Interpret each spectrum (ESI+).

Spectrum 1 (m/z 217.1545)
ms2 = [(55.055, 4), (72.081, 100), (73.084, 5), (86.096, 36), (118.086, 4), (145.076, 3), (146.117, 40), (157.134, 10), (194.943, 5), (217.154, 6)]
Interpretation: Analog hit: ValylIsoleucine | CCC(C)C(NC(=O)C(N)C(C)C)C(=O)O | [M+H]+ | delta -14.0157 | -CH2. So [M+H]+ of C10H20N2O3. Likely change: one CH2 fewer (demethylated form or lower homolog). The link is tentative. RT 103 s.
Peak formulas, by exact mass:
  217.154 = C10H21N2O3+ (precursor)
  118.086 = C5H12NO2+ loss of C5H9NO
  86.096 = C5H12N+
  72.081 = C4H10N+
  55.055 = C4H7+

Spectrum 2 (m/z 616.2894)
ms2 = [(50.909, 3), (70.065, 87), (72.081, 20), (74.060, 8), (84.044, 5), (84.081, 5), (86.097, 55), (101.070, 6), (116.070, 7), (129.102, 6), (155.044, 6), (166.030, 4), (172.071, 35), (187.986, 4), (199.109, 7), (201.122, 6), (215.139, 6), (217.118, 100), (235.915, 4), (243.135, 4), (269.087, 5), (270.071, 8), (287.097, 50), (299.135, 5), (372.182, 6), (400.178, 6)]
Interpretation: Ion C25H42N7O11+, likely [M+H]+ of C25H41N7O11; structure open. RT 105 s.
Peak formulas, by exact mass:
  270.071 = C10H12N3O6+
  215.139 = C10H19N2O3+
  199.109 = C9H15N2O3+
  172.071 = C6H10N3O3+
  155.044 = C6H7N2O3+
  129.102 = C6H13N2O+
  116.070 = C5H10NO2+
  101.070 = C4H9N2O+
  86.097 = C5H12N+
  84.081 = C5H10N+
  84.044 = C4H6NO+
  74.060 = C3H8NO+
  72.081 = C4H10N+
  70.065 = C4H8N+

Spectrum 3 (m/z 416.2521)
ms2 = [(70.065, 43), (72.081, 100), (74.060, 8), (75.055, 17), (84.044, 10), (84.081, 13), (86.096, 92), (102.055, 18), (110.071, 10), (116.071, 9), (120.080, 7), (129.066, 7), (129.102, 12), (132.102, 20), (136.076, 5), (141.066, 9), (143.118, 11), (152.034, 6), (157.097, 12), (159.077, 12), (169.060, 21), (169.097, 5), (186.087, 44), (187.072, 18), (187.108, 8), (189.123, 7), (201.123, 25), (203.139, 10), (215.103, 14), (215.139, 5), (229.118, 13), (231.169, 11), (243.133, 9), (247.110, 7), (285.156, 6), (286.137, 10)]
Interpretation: Ion C18H34N5O6+, likely [M+H]+ of C18H33N5O6; structure open. RT 108 s.
Peak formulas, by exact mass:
  285.156 = C12H21N4O4+
  243.133 = C11H19N2O4+
  231.169 = C11H23N2O3+
  229.118 = C10H17N2O4+
  215.139 = C10H19N2O3+
  215.103 = C9H15N2O4+
  203.139 = C9H19N2O3+
  201.123 = C9H17N2O3+
  189.123 = C8H17N2O3+
  187.108 = C8H15N2O3+
  187.072 = C7H11N2O4+
  186.087 = C7H12N3O3+
  169.097 = C8H13N2O2+
  169.060 = C7H9N2O3+
  159.077 = C6H11N2O3+
  157.097 = C7H13N2O2+
  152.034 = C7H6NO3+
  143.118 = C7H15N2O+
  141.066 = C6H9N2O2+
  136.076 = C8H10NO+
  132.102 = C6H14NO2+
  129.102 = C6H13N2O+
  129.066 = C5H9N2O2+
  120.080 = C8H10N+
  116.071 = C5H10NO2+
  110.071 = C5H8N3+
  102.055 = C4H8NO2+
  86.096 = C5H12N+
  84.081 = C5H10N+
  84.044 = C4H6NO+
  75.055 = C2H7N2O+
  74.060 = C3H8NO+
  72.081 = C4H10N+
  70.065 = C4H8N+

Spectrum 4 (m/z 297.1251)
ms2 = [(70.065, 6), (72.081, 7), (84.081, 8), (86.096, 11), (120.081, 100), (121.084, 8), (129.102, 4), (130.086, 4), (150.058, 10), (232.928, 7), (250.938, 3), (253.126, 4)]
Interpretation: Level 3: C14H20N2O3S | [M+H]+ | H-Phe-Met-OH or isomer | CSCCC(NC(=O)C(N)Cc1ccccc1)C(=O)O. RT 110 s.
Peak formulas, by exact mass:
  150.058 = C5H12NO2S+
  130.086 = C6H12NO2+
  120.081 = C8H10N+
  86.096 = C5H12N+
  84.081 = C5H10N+
  72.081 = C4H10N+
  70.065 = C4H8N+

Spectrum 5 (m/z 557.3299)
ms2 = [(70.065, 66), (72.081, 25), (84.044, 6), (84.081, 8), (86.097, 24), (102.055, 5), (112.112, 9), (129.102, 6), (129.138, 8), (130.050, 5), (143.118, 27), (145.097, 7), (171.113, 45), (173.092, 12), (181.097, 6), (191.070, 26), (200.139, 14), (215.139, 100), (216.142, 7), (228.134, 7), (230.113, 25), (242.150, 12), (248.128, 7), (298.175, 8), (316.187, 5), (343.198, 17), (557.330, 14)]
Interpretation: Ion C25H45N6O8+, likely [M+H]+ of C25H44N6O8; structure open. RT 111 s.
Peak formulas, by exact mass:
  557.330 = C25H45N6O8+ (precursor)
  343.198 = C15H27N4O5+
  316.187 = C14H26N3O5+
  248.128 = C14H18NO3+
  242.150 = C11H20N3O3+
  230.113 = C9H16N3O4+
  228.134 = C10H18N3O3+
  215.139 = C10H19N2O3+
  200.139 = C9H18N3O2+
  191.070 = C11H11O3+
  181.097 = C9H13N2O2+
  173.092 = C7H13N2O3+
  171.113 = C8H15N2O2+
  145.097 = C6H13N2O2+
  143.118 = C7H15N2O+
  130.050 = C5H8NO3+
  129.138 = C7H17N2+
  129.102 = C6H13N2O+
  112.112 = C7H14N+
  102.055 = C4H8NO2+
  86.097 = C5H12N+
  84.081 = C5H10N+
  84.044 = C4H6NO+
  72.081 = C4H10N+
  70.065 = C4H8N+

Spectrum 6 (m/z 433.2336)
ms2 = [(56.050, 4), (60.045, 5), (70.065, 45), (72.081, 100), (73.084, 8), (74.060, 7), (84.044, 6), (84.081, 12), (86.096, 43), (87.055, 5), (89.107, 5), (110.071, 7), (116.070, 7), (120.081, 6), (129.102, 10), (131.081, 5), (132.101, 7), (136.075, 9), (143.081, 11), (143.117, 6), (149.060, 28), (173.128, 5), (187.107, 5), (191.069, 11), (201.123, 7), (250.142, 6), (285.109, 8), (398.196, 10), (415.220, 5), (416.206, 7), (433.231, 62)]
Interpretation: Composition C23H33N2O6+; not identified further. RT 114 s.
Peak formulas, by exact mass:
  433.231 = C23H33N2O6+ (precursor)
  416.206 = C23H30NO6+ loss of NH3
  415.220 = C23H31N2O5+ loss of H2O
  398.196 = C23H28NO5+ loss of H2O + NH3
  285.109 = C12H17N2O6+
  250.142 = C14H20NO3+
  201.123 = C9H17N2O3+
  191.069 = C11H11O3+
  187.107 = C8H15N2O3+
  173.128 = C8H17N2O2+
  149.060 = C9H9O2+
  143.117 = C7H15N2O+
  143.081 = C6H11N2O2+
  136.075 = C8H10NO+
  132.101 = C6H14NO2+
  131.081 = C5H11N2O2+
  129.102 = C6H13N2O+
  120.081 = C8H10N+
  116.070 = C5H10NO2+
  89.107 = C4H13N2+
  87.055 = C3H7N2O+
  86.096 = C5H12N+
  84.081 = C5H10N+
  84.044 = C4H6NO+
  74.060 = C3H8NO+
  72.081 = C4H10N+
  70.065 = C4H8N+
  60.045 = C2H6NO+
  56.050 = C3H6N+

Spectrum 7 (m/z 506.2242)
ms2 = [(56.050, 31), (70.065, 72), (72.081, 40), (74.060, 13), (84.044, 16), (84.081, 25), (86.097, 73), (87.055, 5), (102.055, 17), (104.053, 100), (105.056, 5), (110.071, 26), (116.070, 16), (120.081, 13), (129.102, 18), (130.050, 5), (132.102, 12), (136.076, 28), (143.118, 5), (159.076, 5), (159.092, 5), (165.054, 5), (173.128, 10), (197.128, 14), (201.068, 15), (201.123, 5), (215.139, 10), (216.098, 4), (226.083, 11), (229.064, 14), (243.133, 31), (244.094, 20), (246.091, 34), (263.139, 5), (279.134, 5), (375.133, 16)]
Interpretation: Ion C20H36N5O8S+, likely [M+H]+ of C20H35N5O8S; structure open. RT 114 s.
Candidates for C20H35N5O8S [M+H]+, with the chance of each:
  CCC(C)C(NC(=O)C(CCC(=O)O)NC(=O)C(CC(N)=O)NC(=O)C(N)CCSC)C(=O)O (in silico), p=9%
  CSCCC(N)C(=O)NC(CC(N)=O)C(=O)NC(CCC(=O)O)C(=O)NC(CC(C)C)C(=O)O (in silico), p=6%
  something else, p=85%
Peak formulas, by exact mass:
  375.133 = C14H23N4O6S+
  279.134 = C14H19N2O4+
  263.139 = C14H19N2O3+
  243.133 = C11H19N2O4+
  226.083 = C9H12N3O4+
  215.139 = C10H19N2O3+
  201.123 = C9H17N2O3+
  197.128 = C10H17N2O2+
  173.128 = C8H17N2O2+
  165.054 = C9H9O3+
  159.092 = C10H11N2+
  159.076 = C6H11N2O3+
  143.118 = C7H15N2O+
  136.076 = C8H10NO+
  132.102 = C6H14NO2+
  130.050 = C5H8NO3+
  129.102 = C6H13N2O+
  120.081 = C8H10N+
  116.070 = C5H10NO2+
  110.071 = C5H8N3+
  104.053 = C4H10NS+
  102.055 = C4H8NO2+
  87.055 = C3H7N2O+
  86.097 = C5H12N+
  84.081 = C5H10N+
  84.044 = C4H6NO+
  74.060 = C3H8NO+
  72.081 = C4H10N+
  70.065 = C4H8N+
  56.050 = C3H6N+

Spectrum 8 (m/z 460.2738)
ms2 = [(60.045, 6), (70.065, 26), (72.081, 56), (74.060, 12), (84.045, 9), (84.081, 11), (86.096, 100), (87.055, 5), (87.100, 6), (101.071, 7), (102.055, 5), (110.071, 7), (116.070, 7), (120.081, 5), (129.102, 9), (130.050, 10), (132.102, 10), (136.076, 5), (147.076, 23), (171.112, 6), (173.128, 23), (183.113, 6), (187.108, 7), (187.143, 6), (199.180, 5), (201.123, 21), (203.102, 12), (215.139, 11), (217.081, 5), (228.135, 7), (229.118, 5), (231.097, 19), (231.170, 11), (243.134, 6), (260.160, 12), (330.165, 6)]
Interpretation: Ion C20H38N5O7+, likely [M+H]+ of C20H37N5O7; structure open. RT 117 s.
Peak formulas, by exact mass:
  330.165 = C14H24N3O6+
  260.160 = C11H22N3O4+
  243.134 = C11H19N2O4+
  231.170 = C11H23N2O3+
  231.097 = C9H15N2O5+
  229.118 = C10H17N2O4+
  228.135 = C10H18N3O3+
  217.081 = C8H13N2O5+
  215.139 = C10H19N2O3+
  203.102 = C8H15N2O4+
  201.123 = C9H17N2O3+
  199.180 = C11H23N2O+
  187.143 = C9H19N2O2+
  187.108 = C8H15N2O3+
  183.113 = C9H15N2O2+
  173.128 = C8H17N2O2+
  171.112 = C8H15N2O2+
  147.076 = C5H11N2O3+
  136.076 = C8H10NO+
  132.102 = C6H14NO2+
  130.050 = C5H8NO3+
  129.102 = C6H13N2O+
  120.081 = C8H10N+
  116.070 = C5H10NO2+
  110.071 = C5H8N3+
  102.055 = C4H8NO2+
  101.071 = C4H9N2O+
  87.055 = C3H7N2O+
  86.096 = C5H12N+
  84.081 = C5H10N+
  84.045 = C4H6NO+
  74.060 = C3H8NO+
  72.081 = C4H10N+
  70.065 = C4H8N+
  60.045 = C2H6NO+

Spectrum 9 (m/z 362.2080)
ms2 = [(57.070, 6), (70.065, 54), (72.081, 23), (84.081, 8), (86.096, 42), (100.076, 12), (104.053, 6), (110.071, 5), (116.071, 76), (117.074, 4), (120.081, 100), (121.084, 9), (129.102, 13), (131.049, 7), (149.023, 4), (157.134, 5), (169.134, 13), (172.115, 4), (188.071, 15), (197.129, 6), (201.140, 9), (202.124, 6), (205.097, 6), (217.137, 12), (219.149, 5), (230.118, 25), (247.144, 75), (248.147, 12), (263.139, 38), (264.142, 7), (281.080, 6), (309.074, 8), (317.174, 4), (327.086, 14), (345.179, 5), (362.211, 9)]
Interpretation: Ion C19H28N3O4+, likely [M+H]+ of C19H27N3O4; structure open. RT 131 s.
Candidates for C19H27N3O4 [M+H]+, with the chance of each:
  NCCCCC(=O)NC(Cc1ccccc1)C(=O)N1CCCC1C(=O)O (in silico), p=17%
  Val-Phe-Pro, CC(C)C(N)C(=O)NC(Cc1ccccc1)C(=O)N1CCCC1C(=O)O, p=4%
  something else, p=79%
Peak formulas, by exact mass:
  362.211 = C19H28N3O4+ (precursor)
  345.179 = C19H25N2O4+ loss of NH3
  263.139 = C14H19N2O3+ loss of C5H9NO
  247.144 = C14H19N2O2+
  230.118 = C14H16NO2+
  219.149 = C13H19N2O+
  205.097 = C11H13N2O2+
  202.124 = C13H16NO+
  201.140 = C13H17N2+
  197.129 = C10H17N2O2+
  188.071 = C11H10NO2+
  169.134 = C9H17N2O+
  157.134 = C8H17N2O+
  149.023 = C8H5O3+
  131.049 = C9H7O+
  129.102 = C6H13N2O+
  120.081 = C8H10N+
  116.071 = C5H10NO2+
  110.071 = C5H8N3+
  100.076 = C5H10NO+
  86.096 = C5H12N+
  84.081 = C5H10N+
  72.081 = C4H10N+
  70.065 = C4H8N+
  57.070 = C4H9+

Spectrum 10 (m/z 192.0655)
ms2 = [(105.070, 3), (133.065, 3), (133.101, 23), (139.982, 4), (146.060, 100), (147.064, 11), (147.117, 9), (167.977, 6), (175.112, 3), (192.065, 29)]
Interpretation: Ion C10H10NO3+, likely [M+H]+ of C10H9NO3; structure open. RT 132 s.
Candidates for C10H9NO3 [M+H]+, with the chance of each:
  5-hydroxyindole-3-acetic acid, O=C(O)Cc1c[nH]c2ccc(O)cc12, p=43%
  (2-oxo-2,3-dihydro-1H-indol-3-yl)acetic acid, O=C(O)CC1C(O)=Nc2ccccc21, p=12%
  something else, p=45%
Peak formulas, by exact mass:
  192.065 = C10H10NO3+ (precursor)
  146.060 = C9H8NO+ loss of CH2O2

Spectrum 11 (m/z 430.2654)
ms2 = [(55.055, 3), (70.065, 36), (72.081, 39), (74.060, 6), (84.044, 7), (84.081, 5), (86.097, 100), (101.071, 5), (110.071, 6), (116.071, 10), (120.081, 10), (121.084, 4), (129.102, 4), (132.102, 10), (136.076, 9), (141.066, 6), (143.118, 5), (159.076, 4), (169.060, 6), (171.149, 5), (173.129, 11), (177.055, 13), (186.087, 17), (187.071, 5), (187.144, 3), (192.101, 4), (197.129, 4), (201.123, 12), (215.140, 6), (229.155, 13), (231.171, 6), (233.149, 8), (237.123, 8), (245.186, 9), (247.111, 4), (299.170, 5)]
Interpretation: Ion C19H36N5O6+, likely [M+H]+ of C19H35N5O6; structure open. RT 134 s.
Peak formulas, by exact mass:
  299.170 = C13H23N4O4+
  245.186 = C12H25N2O3+
  237.123 = C12H17N2O3+
  233.149 = C10H21N2O4+
  231.171 = C11H23N2O3+
  229.155 = C11H21N2O3+
  215.140 = C10H19N2O3+
  201.123 = C9H17N2O3+
  187.071 = C7H11N2O4+
  186.087 = C7H12N3O3+
  177.055 = C10H9O3+
  173.129 = C8H17N2O2+
  171.149 = C9H19N2O+
  169.060 = C7H9N2O3+
  159.076 = C6H11N2O3+
  143.118 = C7H15N2O+
  141.066 = C6H9N2O2+
  136.076 = C8H10NO+
  132.102 = C6H14NO2+
  129.102 = C6H13N2O+
  120.081 = C8H10N+
  116.071 = C5H10NO2+
  110.071 = C5H8N3+
  101.071 = C4H9N2O+
  86.097 = C5H12N+
  84.081 = C5H10N+
  84.044 = C4H6NO+
  74.060 = C3H8NO+
  72.081 = C4H10N+
  70.065 = C4H8N+

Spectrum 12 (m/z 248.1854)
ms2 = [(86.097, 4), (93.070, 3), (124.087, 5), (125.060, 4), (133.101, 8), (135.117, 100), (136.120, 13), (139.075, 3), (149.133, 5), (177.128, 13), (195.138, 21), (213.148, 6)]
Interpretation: Ion C12H26NO4+, likely [M+NH4]+ of C12H22O4; structure open. RT 134 s.
Peak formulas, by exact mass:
  213.148 = C12H21O3+ loss of H2O + NH3
  195.138 = C12H19O2+ loss of 2 H2O + NH3
  177.128 = C12H17O+ loss of H9NO3
  149.133 = C11H17+ loss of CH9NO4
  135.117 = C10H15+
  133.101 = C10H13+

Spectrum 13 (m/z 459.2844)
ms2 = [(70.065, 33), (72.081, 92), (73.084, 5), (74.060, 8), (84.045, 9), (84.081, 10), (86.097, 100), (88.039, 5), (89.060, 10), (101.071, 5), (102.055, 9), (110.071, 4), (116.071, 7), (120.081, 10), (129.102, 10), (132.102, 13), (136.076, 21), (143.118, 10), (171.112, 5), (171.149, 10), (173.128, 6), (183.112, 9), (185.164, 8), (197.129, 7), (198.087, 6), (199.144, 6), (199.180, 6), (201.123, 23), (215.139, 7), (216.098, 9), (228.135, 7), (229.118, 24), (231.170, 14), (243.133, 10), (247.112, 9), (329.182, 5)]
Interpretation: Ion C21H39N4O7+, likely [M+H]+ of C21H38N4O7; structure open. RT 136 s.
Candidates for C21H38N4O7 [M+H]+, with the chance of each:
  CC(C)CC(NC(=O)C(NC(=O)C(N)CCC(=O)O)C(C)C)C(=O)NC(C(=O)O)C(C)C (in silico), p=16%
  something else, p=84%
Peak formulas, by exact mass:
  329.182 = C14H25N4O5+
  247.112 = C18H15O+
  243.133 = C11H19N2O4+
  231.170 = C11H23N2O3+
  229.118 = C10H17N2O4+
  228.135 = C10H18N3O3+
  216.098 = C8H14N3O4+
  215.139 = C10H19N2O3+
  201.123 = C9H17N2O3+
  199.180 = C11H23N2O+
  199.144 = C10H19N2O2+
  198.087 = C8H12N3O3+
  197.129 = C10H17N2O2+
  185.164 = C10H21N2O+
  183.112 = C9H15N2O2+
  173.128 = C8H17N2O2+
  171.149 = C9H19N2O+
  171.112 = C8H15N2O2+
  143.118 = C7H15N2O+
  136.076 = C8H10NO+
  132.102 = C6H14NO2+
  129.102 = C6H13N2O+
  120.081 = C8H10N+
  116.071 = C5H10NO2+
  110.071 = C5H8N3+
  102.055 = C4H8NO2+
  101.071 = C4H9N2O+
  89.060 = C4H9O2+
  88.039 = C3H6NO2+
  86.097 = C5H12N+
  84.081 = C5H10N+
  84.045 = C4H6NO+
  74.060 = C3H8NO+
  72.081 = C4H10N+
  70.065 = C4H8N+

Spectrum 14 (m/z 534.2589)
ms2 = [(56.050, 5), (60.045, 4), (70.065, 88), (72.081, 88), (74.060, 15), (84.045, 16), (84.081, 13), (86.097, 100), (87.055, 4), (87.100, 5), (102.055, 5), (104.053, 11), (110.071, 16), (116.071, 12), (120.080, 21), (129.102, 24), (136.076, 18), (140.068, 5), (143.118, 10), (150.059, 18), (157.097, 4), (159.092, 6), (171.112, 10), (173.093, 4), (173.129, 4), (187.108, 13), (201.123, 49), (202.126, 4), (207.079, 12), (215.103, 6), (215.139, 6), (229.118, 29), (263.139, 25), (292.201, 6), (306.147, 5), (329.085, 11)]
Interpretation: Ion C22H40N5O8S+, likely [M+H]+ of C22H39N5O8S; structure open. RT 140 s.
Peak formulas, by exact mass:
  329.085 = C12H15N3O8+•
  292.201 = C16H26N3O2+
  263.139 = C14H19N2O3+
  229.118 = C10H17N2O4+
  215.139 = C10H19N2O3+
  215.103 = C9H15N2O4+
  201.123 = C9H17N2O3+
  187.108 = C8H15N2O3+
  173.093 = C7H13N2O3+
  171.112 = C8H15N2O2+
  159.092 = C10H11N2+
  150.059 = C5H12NO2S+
  143.118 = C7H15N2O+
  136.076 = C8H10NO+
  129.102 = C6H13N2O+
  120.080 = C8H10N+
  116.071 = C5H10NO2+
  110.071 = C5H8N3+
  104.053 = C4H10NS+
  102.055 = C4H8NO2+
  87.055 = C3H7N2O+
  86.097 = C5H12N+
  84.081 = C5H10N+
  84.045 = C4H6NO+
  74.060 = C3H8NO+
  72.081 = C4H10N+
  70.065 = C4H8N+
  60.045 = C2H6NO+
  56.050 = C3H6N+

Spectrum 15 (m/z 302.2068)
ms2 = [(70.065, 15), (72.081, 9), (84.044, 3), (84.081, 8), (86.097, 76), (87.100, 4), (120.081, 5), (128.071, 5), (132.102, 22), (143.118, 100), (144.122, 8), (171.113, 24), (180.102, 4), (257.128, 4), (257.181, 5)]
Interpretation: Level 3: related to the [M+H]+ ion of Gly-Ile, CCC(C)C(NC(=O)CN)C(=O)O, with +C6H11NO (+113.0841 Da). Formula C14H27N3O4, [M+H]+. Suggests a leucine or isoleucine residue added. Treat the relationship as a lead only. RT 141 s.
Peak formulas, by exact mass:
  171.113 = C8H15N2O2+
  143.118 = C7H15N2O+
  132.102 = C6H14NO2+
  128.071 = C6H10NO2+
  120.081 = C8H10N+
  86.097 = C5H12N+
  84.081 = C5H10N+
  84.044 = C4H6NO+
  72.081 = C4H10N+
  70.065 = C4H8N+

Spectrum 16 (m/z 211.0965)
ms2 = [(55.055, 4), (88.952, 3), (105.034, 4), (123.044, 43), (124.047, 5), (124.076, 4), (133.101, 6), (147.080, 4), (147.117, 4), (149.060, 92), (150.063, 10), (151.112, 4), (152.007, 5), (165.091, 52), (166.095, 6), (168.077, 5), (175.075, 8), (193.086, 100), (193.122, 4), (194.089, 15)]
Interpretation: Ion C11H15O4+, likely [M+H]+ of C11H14O4; structure open. RT 142 s.
Candidates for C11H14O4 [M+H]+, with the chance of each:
  O=C(O)CCCCc1cc(O)cc(O)c1, p=42%
  5-34DiHydroxyPhenylValeric acid, O=C(O)CCCCc1ccc(O)c(O)c1, p=8%
  something else, p=50%
Peak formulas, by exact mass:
  193.086 = C11H13O3+ loss of H2O
  175.075 = C11H11O2+ loss of 2 H2O
  165.091 = C10H13O2+ loss of CH2O2
  149.060 = C9H9O2+ loss of C2H6O2
  147.080 = C10H11O+ loss of CH2O2 + H2O
  133.101 = C10H13+ loss of CH2O4
  123.044 = C7H7O2+ loss of C4H8O2
  105.034 = C7H5O+

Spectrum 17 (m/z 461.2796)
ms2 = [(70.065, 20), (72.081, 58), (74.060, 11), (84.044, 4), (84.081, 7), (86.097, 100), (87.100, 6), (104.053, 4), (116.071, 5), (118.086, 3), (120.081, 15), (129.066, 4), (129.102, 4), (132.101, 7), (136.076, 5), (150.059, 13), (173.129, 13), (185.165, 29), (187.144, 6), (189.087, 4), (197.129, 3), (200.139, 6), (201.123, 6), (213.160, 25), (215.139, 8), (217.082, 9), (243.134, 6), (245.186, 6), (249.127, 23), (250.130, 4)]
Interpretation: Composition C21H41N4O5S+; not identified further. RT 142 s.
Peak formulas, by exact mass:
  245.186 = C12H25N2O3+
  243.134 = C11H19N2O4+
  217.082 = C8H13N2O5+
  215.139 = C10H19N2O3+
  213.160 = C11H21N2O2+
  201.123 = C9H17N2O3+
  200.139 = C9H18N3O2+
  189.087 = C7H13N2O4+
  187.144 = C9H19N2O2+
  185.165 = C10H21N2O+
  173.129 = C8H17N2O2+
  150.059 = C5H12NO2S+
  136.076 = C8H10NO+
  132.101 = C6H14NO2+
  120.081 = C8H10N+
  116.071 = C5H10NO2+
  86.097 = C5H12N+
  84.081 = C5H10N+
  84.044 = C4H6NO+
  74.060 = C3H8NO+
  72.081 = C4H10N+
  70.065 = C4H8N+

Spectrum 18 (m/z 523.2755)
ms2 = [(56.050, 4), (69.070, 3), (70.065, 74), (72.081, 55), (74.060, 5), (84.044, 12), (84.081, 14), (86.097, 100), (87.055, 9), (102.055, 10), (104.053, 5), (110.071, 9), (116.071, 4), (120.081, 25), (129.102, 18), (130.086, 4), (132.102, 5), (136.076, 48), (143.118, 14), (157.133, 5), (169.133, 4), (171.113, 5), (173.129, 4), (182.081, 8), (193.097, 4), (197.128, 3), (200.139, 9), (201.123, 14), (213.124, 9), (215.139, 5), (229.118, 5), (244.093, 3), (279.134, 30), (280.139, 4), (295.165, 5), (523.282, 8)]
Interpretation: Composition C25H39N4O8+; not identified further. This ion alone may not settle the call. RT 142 s.
Peak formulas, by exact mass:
  523.282 = C25H39N4O8+ (precursor)
  295.165 = C15H23N2O4+
  279.134 = C14H19N2O4+
  229.118 = C10H17N2O4+
  215.139 = C10H19N2O3+
  213.124 = C10H17N2O3+
  201.123 = C9H17N2O3+
  200.139 = C9H18N3O2+
  182.081 = C9H12NO3+
  171.113 = C8H15N2O2+
  157.133 = C8H17N2O+
  143.118 = C7H15N2O+
  136.076 = C8H10NO+
  132.102 = C6H14NO2+
  129.102 = C6H13N2O+
  120.081 = C8H10N+
  116.071 = C5H10NO2+
  110.071 = C5H8N3+
  102.055 = C4H8NO2+
  87.055 = C3H7N2O+
  86.097 = C5H12N+
  84.081 = C5H10N+
  84.044 = C4H6NO+
  74.060 = C3H8NO+
  72.081 = C4H10N+
  70.065 = C4H8N+

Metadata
Organism: Mus musculus
MS platform: Q Exactive
Preparation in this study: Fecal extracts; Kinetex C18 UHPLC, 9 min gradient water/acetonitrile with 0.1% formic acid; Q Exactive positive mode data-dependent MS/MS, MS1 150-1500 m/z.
Method: C18 UHPLC, Q Exactive, positive mode
Strain: C57BL/6N
Material: feces
Data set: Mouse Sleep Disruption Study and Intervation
Tags: Sleep Disruption
